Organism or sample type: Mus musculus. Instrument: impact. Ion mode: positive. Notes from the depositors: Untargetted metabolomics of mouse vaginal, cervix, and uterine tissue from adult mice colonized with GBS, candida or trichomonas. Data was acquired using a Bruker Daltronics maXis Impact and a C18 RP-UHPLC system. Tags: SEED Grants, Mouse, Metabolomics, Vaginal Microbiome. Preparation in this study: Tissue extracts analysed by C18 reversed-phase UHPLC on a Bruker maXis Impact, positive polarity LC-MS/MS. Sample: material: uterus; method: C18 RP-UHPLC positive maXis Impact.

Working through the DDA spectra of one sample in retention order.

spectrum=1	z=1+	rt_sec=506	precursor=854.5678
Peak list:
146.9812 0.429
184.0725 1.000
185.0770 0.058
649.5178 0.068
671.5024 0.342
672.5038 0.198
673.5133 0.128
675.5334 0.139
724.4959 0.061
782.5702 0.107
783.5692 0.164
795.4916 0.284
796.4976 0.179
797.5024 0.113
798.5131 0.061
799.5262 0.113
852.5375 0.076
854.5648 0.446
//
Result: Fragments: 795.4916 C45H73NaO8P+, 146.9812 C2H5NaO4P+. Ion formula C48H82NNaO8P+; adduct and structure open. (p = 0.97)

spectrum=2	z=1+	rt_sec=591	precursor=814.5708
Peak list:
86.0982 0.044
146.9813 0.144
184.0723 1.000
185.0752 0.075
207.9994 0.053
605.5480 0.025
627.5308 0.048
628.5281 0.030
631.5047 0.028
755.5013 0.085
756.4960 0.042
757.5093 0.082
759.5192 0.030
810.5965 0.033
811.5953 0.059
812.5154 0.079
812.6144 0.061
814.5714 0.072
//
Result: Ion formula C46H82NNaO7P+; adduct and structure open. Another ion of the same compound would help confirm this. (p = 0.96)

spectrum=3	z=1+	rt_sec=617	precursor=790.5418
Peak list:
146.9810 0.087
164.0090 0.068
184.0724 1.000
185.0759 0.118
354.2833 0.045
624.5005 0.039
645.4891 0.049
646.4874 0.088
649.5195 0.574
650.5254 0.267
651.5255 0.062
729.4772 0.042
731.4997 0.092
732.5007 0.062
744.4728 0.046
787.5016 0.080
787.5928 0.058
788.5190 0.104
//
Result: Fragments: 731.4997 C43H72O7P+, 649.5195 C43H69O4+. Ion formula C45H77NO8P+; adduct and structure open. (p = 1.00)

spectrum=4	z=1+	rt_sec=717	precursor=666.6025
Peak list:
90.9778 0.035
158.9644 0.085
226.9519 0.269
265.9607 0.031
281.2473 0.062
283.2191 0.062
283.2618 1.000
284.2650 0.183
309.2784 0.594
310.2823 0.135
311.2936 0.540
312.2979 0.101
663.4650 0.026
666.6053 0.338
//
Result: Fragments: 311.2936 C20H39O2+, 309.2784 C20H37O2+, 283.2618 C18H35O2+. C41H80NO5+; most likely C41H76O5 as [M+NH4]+. No structure assigned. Likely class: Glycerolipids. (p = 0.91)
